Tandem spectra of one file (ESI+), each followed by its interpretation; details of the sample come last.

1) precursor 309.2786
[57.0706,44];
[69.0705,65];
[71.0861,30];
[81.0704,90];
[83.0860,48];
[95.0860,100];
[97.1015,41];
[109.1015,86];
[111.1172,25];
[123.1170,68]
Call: Peaks explained: 123.1170 C9H15+, 109.1015 C8H13+, 95.0860 C7H11+, 83.0860 C6H11+, 81.0704 C6H9+, 69.0705 C5H9+. Ion formula C20H37O2+; adduct and structure open. Class: Fatty Acyls. Confidence 1.00. It comes off at 12.0 min.

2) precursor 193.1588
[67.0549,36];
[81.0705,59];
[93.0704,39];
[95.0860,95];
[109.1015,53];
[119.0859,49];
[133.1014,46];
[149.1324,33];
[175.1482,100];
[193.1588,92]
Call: Peaks explained: 175.1482 C13H19+, 133.1014 C10H13+, 119.0859 C9H11+, 109.1015 C8H13+, 95.0860 C7H11+, 81.0705 C6H9+. Level 3: related to the [M+H-2H2O]+ ion of 12-Hydroxy lauric acid, O=C(O)CCCCCCCCCCCO, with +C (+12.0000 Da). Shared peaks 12, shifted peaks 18. Ion formula C13H21O+. It comes off at 12.1 min.

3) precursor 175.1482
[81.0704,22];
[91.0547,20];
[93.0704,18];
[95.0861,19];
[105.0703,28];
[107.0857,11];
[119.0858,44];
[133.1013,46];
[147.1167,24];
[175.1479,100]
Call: Main product ions: 133.1013 C10H13+, 119.0858 C9H11+. Ion formula C13H19+; adduct and structure open. May be an in-source fragment. Confidence 1.00. It comes off at 12.1 min.

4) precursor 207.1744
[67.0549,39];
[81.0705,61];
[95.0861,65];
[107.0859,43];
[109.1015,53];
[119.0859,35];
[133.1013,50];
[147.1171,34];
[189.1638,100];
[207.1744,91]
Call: Assigned ions: 189.1638 C14H21+, 95.0861 C7H11+, 81.0705 C6H9+. Ion formula C14H23O+; adduct and structure open. Confidence 1.00. It comes off at 12.1 min.

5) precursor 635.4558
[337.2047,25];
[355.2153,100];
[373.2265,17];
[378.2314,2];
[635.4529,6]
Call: No annotation. It comes off at 12.1 min.

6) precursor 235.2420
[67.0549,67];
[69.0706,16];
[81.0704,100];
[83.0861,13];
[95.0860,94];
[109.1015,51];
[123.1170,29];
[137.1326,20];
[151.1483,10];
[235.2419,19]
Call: Main product ions: 95.0860 C7H11+, 81.0704 C6H9+. Ion formula C17H31+; adduct and structure open. Confidence 1.00. It comes off at 12.1 min.
Possible structures (probability): 14% heptadeca-8,10-dien-7-ol, CCCCCCC=CC=CC(O)CCCCCC as [M+H-H2O]+ | 14% heptadeca-9,11-dien-8-ol, CCCCCC=CC=CC(O)CCCCCCC as [M+H-H2O]+ | 13% heptadeca-7,9-dien-6-ol, CCCCCCCC=CC=CC(O)CCCCC as [M+H-H2O]+ | 8% 3Z,6Z,9Z-Heptadecatriene, CCC=CCC=CCC=CCCCCCCC as [M+H]+ | 51% something else

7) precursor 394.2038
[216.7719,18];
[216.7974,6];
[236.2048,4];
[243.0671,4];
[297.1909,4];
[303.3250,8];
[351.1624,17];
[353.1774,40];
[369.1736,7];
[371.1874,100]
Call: Unknown. It comes off at 12.1 min.

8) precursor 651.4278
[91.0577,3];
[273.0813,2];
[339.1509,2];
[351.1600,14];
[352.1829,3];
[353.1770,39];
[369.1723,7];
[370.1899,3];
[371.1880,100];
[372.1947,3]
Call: No confident match or formula. It comes off at 12.1 min.

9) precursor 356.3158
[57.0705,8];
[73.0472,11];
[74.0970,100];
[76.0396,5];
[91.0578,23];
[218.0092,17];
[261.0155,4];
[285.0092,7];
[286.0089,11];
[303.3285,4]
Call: Main product ions: 76.0396 C2H6NO2+, 74.0970 C4H12N+, 57.0705 C4H9+. Ion formula C21H42NO3+; adduct and structure open. Confidence 0.99. It comes off at 12.1 min.

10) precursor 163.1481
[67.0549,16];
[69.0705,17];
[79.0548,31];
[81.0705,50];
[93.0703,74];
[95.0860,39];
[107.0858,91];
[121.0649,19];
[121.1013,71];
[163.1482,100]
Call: Peaks explained: 121.1013 C9H13+, 107.0858 C8H11+, 93.0703 C7H9+, 81.0705 C6H9+. Ion formula C12H19+; adduct and structure open. Confidence 1.00. It comes off at 12.2 min.

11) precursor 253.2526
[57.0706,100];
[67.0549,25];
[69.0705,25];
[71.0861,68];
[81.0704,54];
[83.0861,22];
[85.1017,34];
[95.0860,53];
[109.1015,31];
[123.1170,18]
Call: Assigned ions: 81.0704 C6H9+, 71.0861 C5H11+, 57.0706 C4H9+. Ion formula C17H33O+; adduct and structure open. Confidence 1.00. It comes off at 12.2 min.

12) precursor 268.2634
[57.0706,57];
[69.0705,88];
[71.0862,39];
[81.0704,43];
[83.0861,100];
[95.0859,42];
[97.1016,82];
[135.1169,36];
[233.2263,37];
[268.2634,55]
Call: Fragments: 97.1016 C7H13+, 83.0861 C6H11+, 69.0705 C5H9+. Ion formula C17H34NO+; adduct and structure open. Class: Fatty Acyls. Confidence 1.00. It comes off at 12.3 min.

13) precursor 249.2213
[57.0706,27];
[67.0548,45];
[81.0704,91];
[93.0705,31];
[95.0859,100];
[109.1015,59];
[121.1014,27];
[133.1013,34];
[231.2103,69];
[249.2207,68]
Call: Fragments: 95.0859 C7H11+, 81.0704 C6H9+. Ion formula C17H29O+; adduct and structure open. Confidence 1.00. It comes off at 12.4 min.

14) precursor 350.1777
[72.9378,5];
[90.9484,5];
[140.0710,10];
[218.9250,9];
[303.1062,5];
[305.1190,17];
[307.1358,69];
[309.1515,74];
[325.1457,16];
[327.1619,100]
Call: Unknown. It comes off at 12.5 min.

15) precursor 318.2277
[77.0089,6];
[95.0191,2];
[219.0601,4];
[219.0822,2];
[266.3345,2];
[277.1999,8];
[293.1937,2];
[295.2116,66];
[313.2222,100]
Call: Unknown. It comes off at 12.5 min.

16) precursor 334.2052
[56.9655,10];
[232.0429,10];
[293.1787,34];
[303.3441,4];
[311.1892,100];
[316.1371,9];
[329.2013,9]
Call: No confident match or formula. It comes off at 12.5 min.

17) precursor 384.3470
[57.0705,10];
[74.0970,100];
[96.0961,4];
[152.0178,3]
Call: Peaks explained: 74.0970 C4H12N+, 57.0705 C4H9+. Ion formula C23H46NO3+; adduct and structure open. Confidence 0.99. It comes off at 12.5 min.

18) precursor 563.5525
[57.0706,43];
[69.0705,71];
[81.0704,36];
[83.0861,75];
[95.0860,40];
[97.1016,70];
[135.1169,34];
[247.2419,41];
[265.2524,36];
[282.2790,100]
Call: Fragment formulas: 282.2790 C18H36NO+, 247.2419 C18H31+, 97.1016 C7H13+, 83.0861 C6H11+, 69.0705 C5H9+, 57.0706 C4H9+. Ion formula C36H71N2O2+; adduct and structure open. Confidence 1.00. It comes off at 12.6 min.

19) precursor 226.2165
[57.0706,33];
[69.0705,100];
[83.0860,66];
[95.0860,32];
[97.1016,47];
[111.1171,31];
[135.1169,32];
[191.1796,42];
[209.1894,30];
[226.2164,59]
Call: Main product ions: 191.1796 C14H23+, 97.1016 C7H13+, 83.0860 C6H11+, 69.0705 C5H9+. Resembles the [M+H]+ spectrum of FA 18:1 amide (m/z 282.2791); the precursor differs by -C4H8. (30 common, 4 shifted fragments) Likely C14H27NO, observed as [M+H]+. Most simply C4H8 fewer (shorter chain), position undetermined. It comes off at 12.6 min.

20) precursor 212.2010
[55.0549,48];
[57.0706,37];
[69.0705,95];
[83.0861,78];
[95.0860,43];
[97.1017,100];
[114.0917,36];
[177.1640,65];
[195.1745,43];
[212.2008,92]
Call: Fragment formulas: 177.1640 C13H21+, 97.1017 C7H13+, 83.0861 C6H11+, 69.0705 C5H9+. Ion formula C13H26NO+; adduct and structure open. Confidence 1.00. It comes off at 12.6 min.

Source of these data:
Sample origin: Leptolyngbya boryana PCC 6306
Instrument: Q Exactive HF
Run details: setting: shaking flask culture; extract: solid phase extraction; material: culture supernatant
Study: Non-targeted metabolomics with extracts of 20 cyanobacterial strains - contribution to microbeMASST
